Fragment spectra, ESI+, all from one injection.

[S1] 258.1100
86.0963|10 = C5H12N+
98.9843|19 = H4O4P+
104.1065|53 = C5H14NO+ choline
105.1107|7
110.0354|6
124.9991|100 = C2H6O4P+
126.0041|6
143.0091|6
166.0616|12
184.0725|79 = C5H15NO4P+ phosphocholine head group
185.0748|7
258.1090|4 = C8H21NO6P+ (precursor)
Result: Putatively Glycero-3-phosphocholine (C8H20NO6P, [M+H]+): C[N+](C)(C)CCOP(=O)([O-])OCC(O)CO No standard was run, so an isomer is possible. Observed at 0.3 min.

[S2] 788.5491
184.0724|100 = C5H15NO4P+
185.0753|13
267.2727|6
601.5183|7 = C39H69O4+
603.5353|28 = C39H71O4+
604.5345|10
605.5557|7
787.0455|5
Result: Likely formula C42H78NO10P ([M+H]+, ion C42H79NO10P+). Confidence 0.96. Observed at 9.8 min.

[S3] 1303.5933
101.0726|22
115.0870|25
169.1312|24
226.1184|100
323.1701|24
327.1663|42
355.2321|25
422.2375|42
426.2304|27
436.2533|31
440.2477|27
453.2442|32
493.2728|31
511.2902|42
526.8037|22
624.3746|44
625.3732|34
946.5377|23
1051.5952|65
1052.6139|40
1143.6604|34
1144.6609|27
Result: Unknown. Observed at 4.9 min.

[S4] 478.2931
81.0717|9
93.1071|6
98.9835|8 = H4O4P+
122.1023|6
123.1151|8
124.0843|6
149.0118|9
163.1491|10
175.1138|6
185.0249|6
216.9762|6
239.0046|6
274.9298|6
285.9995|6
305.0626|6
306.2785|23 = C20H36NO+
312.8256|6
329.1103|6
337.2727|100 = C21H37O3+
338.2806|14 = C17H41NO3P+
371.0930|6
438.0041|6
Result: Level 3: LPE 18:2 | C23H44NO7P | [M+H]+. Double-bond position and branching are not determined. Observed at 6.3 min.

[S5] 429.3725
137.0946|5
149.0952|11 = C10H13O+
159.1156|5
163.1122|14 = C11H15O+
164.0817|5
165.0909|100 = C10H13O2+
166.0948|11
177.0906|22 = C11H13O2+
177.1288|4
191.1062|14 = C12H15O2+
205.1223|18 = C13H17O2+
219.1379|9 = C14H19O2+
429.3694|9 = C29H49O2+ (precursor)
Result: Ion formula C29H49O2+; adduct and structure open. Confidence 0.98. Observed at 10.5 min.
Structure candidates for C29H48O2 [M+H]+, most likely first: Cc1c(C)c2c(c(C)c1O)CCC(C)(C=CCC(C)CCCC(C)CCCC(C)C)O2: 26%; other: 74%

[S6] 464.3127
155.0108|10 = C3H8O5P+
292.2992|100 = C20H38N+
293.3035|22
310.3106|28 = C20H40NO+
311.3153|8
390.2747|8 = C20H41NO4P+ (loss of C3H6O2)
446.3009|7 = C23H45NO5P+ (loss of H2O)
464.3083|6 = C23H47NO6P+ (precursor)
Result: Likely formula C23H46NO6P ([M+H]+, ion C23H47NO6P+). Confidence 0.96. Observed at 6.8 min.
Structure candidates for C23H46NO6P [M+H]+, most likely first: CCCCCC=CCC=CCCCCCCCCNCCOP(=O)(O)OCC(O)CO (in silico): 14%; other: 86%

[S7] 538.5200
236.2356|12
252.2767|13
264.2675|100 = C18H34N+
265.2722|23
282.2805|33 = C18H36NO+
283.2889|5
520.5103|5 = C34H66NO2+ (loss of H2O)
Result: Cer 18:1;O2/16:0, C34H67NO3, [M+H]+; ceramide by its class-specific fragments. Observed at 10.7 min.

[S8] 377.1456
172.0864|19 = C10H10N3+
200.0838|6
216.0765|14 = C11H10N3O2+
243.0882|100 = C12H11N4O2+ (piece *n1c2nc(=O)[nH]c(=O)c-2nc2cc(C)c(C)cc21)
244.0908|10
359.1360|5 = C17H19N4O5+ (loss of H2O)
377.1440|25 = C17H21N4O6+ (precursor)
Result: C17H20N4O6, seen as [M+H]+; assigned to Riboflavin, Cc1cc2nc3c(=O)[nH]c(=O)nc-3n(CC(O)C(O)C(O)CO)c2cc1C. Confidence 0.93. Observed at 2.8 min.
Structure candidates for C17H20N4O6 [M+H]+, most likely first: Riboflavin, Cc1cc2nc3c(=O)[nH]c(=O)nc-3n(CC(O)C(O)C(O)CO)c2cc1C: 93%; other: 7%

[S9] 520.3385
104.1075|10 = C5H14NO+
124.9986|5
184.0729|100 = C5H15NO4P+
185.0756|5
337.2716|4
520.3417|10 = C26H51NO7P+ (precursor)
Result: [M+H]+ of LPC 18:2, C26H50NO7P (rule-based lipid annotation). Double-bond position and branching are not determined. Observed at 6.3 min.

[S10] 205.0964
85.0239|5
91.0544|16 = C7H7+
115.0542|34 = C9H7+ (loss of C2H6N2O2)
116.0532|6
117.0612|14
118.0660|100 = C8H8N+ (piece *c1c[nH]c2ccccc12)
129.0534|5
130.0640|16
132.0808|19 = C9H10N+ (piece *Cc1c[nH]c2ccccc12)
142.0639|21
143.0737|25 = C10H9N+•
144.0819|39
146.0603|44 = C9H8NO+ (loss of C2H5NO)
146.9928|4
147.0629|17
155.0576|7
159.0920|17 = C10H11N2+ tryptophan immonium
160.1128|6
170.0599|20 = C11H8NO+ (loss of H2O + NH3)
178.9165|5
184.9857|5
188.0673|8
Result: [M+H]+, C11H12N2O2, NC(Cc1c[nH]c2ccccc12)C(=O)O, Tryptophan [level 2]. Observed at 0.9 min.

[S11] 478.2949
98.9841|8 = H4O4P+
121.1021|7 = C9H13+
133.0978|9
173.0200|9 = C3H10O6P+
211.0363|7 = C6H12O6P+
247.0812|5
261.1104|6 = C8H22O7P+
267.0804|5
283.1612|6
306.2845|22
306.8979|6
307.2708|6
309.1103|5 = C12H22O7P+
315.1539|10
319.2585|7
329.1922|7
331.1360|5
337.2733|100 = C21H37O3+
338.2715|25
345.1471|7
349.1937|8 = C20H30O3P+
396.8578|5
Result: [M+H]+ of LPE 18:2, C23H44NO7P (rule-based lipid annotation). Double-bond position and branching are not determined. Observed at 6.3 min.

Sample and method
Sample origin: Homo sapiens
Mass spectrometer: maXis
Run details: clinical group: healthy; material: breast milk; method: positive ESI, C18 RP-UPLC, maXis Impact, 10 uL injection; extract: methanol-water (4:1)
